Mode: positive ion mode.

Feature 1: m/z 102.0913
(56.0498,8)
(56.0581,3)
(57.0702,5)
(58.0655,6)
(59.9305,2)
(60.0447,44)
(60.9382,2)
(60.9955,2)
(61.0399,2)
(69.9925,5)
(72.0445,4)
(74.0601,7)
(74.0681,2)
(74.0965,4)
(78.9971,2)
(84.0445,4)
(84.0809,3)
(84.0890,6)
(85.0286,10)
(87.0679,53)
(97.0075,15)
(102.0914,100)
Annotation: Ion formula C5H12NO+; adduct and structure open. Eluted at 5.3 min.
Assigned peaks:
  m/z 56.0498 C3H6N+ loss of C2H6O
  m/z 57.0702 C4H9+ loss of CH3NO
  m/z 58.0655 C3H8N+ loss of C2H4O
  m/z 60.0447 C2H6NO+ loss of C3H6
  m/z 72.0445 C3H6NO+ loss of C2H6
  m/z 74.0601 C3H8NO+ loss of C2H4
  m/z 74.0965 C4H12N+ loss of CO
  m/z 84.0809 C5H10N+ loss of H2O
  m/z 102.0914 C5H12NO+ precursor

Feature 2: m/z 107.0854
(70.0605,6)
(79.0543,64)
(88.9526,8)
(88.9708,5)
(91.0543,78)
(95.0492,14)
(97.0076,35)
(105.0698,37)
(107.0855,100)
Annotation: Ion formula C8H11+; adduct and structure open. Eluted at 5.3 min.
Possible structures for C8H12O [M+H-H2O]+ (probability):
  7% 2,5-dimethylcyclohexa-2,4-dien-1-ol, CC1=CC=C(C)C(O)C1
  6% 1,5-dimethylcyclohexa-2,4-dien-1-ol, CC1=CC=CC(C)(O)C1
  5% 1,4-dimethylcyclohexa-2,4-dien-1-ol, CC1=CCC(C)(O)C=C1
  82% not listed
Assigned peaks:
  m/z 79.0543 C6H7+ loss of C2H4
  m/z 91.0543 C7H7+ loss of CH4
  m/z 107.0855 C8H11+ precursor

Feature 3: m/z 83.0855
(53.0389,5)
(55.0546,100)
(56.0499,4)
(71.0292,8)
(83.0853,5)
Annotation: Ion formula C6H11+; adduct and structure open. Eluted at 5.4 min.
Assigned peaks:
  m/z 53.0389 C4H5+ loss of C2H6
  m/z 55.0546 C4H7+ loss of C2H4
  m/z 83.0853 C6H11+ precursor

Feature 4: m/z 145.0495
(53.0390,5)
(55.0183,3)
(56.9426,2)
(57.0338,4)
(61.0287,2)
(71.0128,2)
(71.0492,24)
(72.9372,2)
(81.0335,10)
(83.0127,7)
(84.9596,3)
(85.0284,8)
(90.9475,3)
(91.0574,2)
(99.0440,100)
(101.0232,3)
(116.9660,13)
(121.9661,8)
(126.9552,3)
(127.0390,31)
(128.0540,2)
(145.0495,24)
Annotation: Ion formula C6H9O4+; adduct and structure open. Eluted at 5.4 min.
Assigned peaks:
  m/z 53.0390 C4H5+ loss of C2H4O4
  m/z 57.0338 C3H5O+ loss of C3H4O3
  m/z 71.0492 C4H7O+ loss of C2H2O3
  m/z 81.0335 C5H5O+ loss of CH2O2 + H2O
  m/z 83.0127 C4H3O2+ loss of C2H6O2
  m/z 85.0284 C4H5O2+ loss of C2H4O2
  m/z 99.0440 C5H7O2+ loss of CH2O2
  m/z 127.0390 C6H7O3+ loss of H2O
  m/z 145.0495 C6H9O4+ precursor

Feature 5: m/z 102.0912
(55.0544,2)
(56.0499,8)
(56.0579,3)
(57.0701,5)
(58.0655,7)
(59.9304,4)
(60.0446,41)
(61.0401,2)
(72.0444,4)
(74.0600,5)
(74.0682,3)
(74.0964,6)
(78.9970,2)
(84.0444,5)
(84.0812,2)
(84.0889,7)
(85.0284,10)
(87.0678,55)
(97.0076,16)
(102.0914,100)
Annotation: Ion formula C5H12NO+; adduct and structure open. Eluted at 5.4 min.
Assigned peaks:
  m/z 56.0499 C3H6N+ loss of C2H6O
  m/z 57.0701 C4H9+ loss of CH3NO
  m/z 58.0655 C3H8N+ loss of C2H4O
  m/z 60.0446 C2H6NO+ loss of C3H6
  m/z 72.0444 C3H6NO+ loss of C2H6
  m/z 74.0600 C3H8NO+ loss of C2H4
  m/z 74.0964 C4H12N+ loss of CO
  m/z 84.0812 C5H10N+ loss of H2O
  m/z 102.0914 C5H12NO+ precursor

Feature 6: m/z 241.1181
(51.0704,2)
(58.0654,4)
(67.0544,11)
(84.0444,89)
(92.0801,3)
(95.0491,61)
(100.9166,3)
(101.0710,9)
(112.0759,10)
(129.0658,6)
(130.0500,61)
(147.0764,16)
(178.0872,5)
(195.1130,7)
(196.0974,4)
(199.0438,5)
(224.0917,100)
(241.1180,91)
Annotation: C11H16N2O4, [M+H]+: CC=CC=CC(=O)NC(CCC(N)=O)C(=O)O or an isomer (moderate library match). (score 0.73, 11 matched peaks). Eluted at 5.5 min.
Assigned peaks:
  m/z 67.0544 C5H7+
  m/z 84.0444 C4H6NO+
  m/z 95.0491 C6H7O+
  m/z 101.0710 C4H9N2O+
  m/z 112.0759 C6H10NO+
  m/z 129.0658 C5H9N2O2+
  m/z 130.0500 C5H8NO3+
  m/z 147.0764 C5H11N2O3+ loss of C6H6O
  m/z 195.1130 C10H15N2O2+ loss of CH2O2
  m/z 196.0974 C10H14NO3+ loss of CH3NO
  m/z 224.0917 C11H14NO4+ loss of NH3
  m/z 241.1180 C11H17N2O4+ precursor

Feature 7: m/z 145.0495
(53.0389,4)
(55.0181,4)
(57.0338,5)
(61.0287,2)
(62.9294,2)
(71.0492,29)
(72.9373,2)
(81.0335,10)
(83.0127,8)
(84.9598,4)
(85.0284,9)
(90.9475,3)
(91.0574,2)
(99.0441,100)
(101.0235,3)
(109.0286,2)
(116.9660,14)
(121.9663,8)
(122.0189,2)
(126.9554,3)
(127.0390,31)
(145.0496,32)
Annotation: Ion formula C6H9O4+; adduct and structure open. Eluted at 5.5 min.
Assigned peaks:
  m/z 53.0389 C4H5+ loss of C2H4O4
  m/z 57.0338 C3H5O+ loss of C3H4O3
  m/z 71.0492 C4H7O+ loss of C2H2O3
  m/z 81.0335 C5H5O+ loss of CH2O2 + H2O
  m/z 83.0127 C4H3O2+ loss of C2H6O2
  m/z 85.0284 C4H5O2+ loss of C2H4O2
  m/z 99.0441 C5H7O2+ loss of CH2O2
  m/z 127.0390 C6H7O3+ loss of H2O
  m/z 145.0496 C6H9O4+ precursor

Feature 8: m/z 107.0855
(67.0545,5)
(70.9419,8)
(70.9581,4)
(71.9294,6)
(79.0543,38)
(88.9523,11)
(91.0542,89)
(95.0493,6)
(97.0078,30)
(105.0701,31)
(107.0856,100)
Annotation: Ion formula C8H11+; adduct and structure open. Eluted at 5.5 min.
Possible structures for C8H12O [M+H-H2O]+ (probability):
  7% 2,5-dimethylcyclohexa-2,4-dien-1-ol, CC1=CC=C(C)C(O)C1
  6% 1,5-dimethylcyclohexa-2,4-dien-1-ol, CC1=CC=CC(C)(O)C1
  5% 1,4-dimethylcyclohexa-2,4-dien-1-ol, CC1=CCC(C)(O)C=C1
  82% not listed
Assigned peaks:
  m/z 67.0545 C5H7+ loss of C3H4
  m/z 79.0543 C6H7+ loss of C2H4
  m/z 91.0542 C7H7+ loss of CH4
  m/z 107.0856 C8H11+ precursor

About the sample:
Source: Homo sapiens
Material: cord serum
Method: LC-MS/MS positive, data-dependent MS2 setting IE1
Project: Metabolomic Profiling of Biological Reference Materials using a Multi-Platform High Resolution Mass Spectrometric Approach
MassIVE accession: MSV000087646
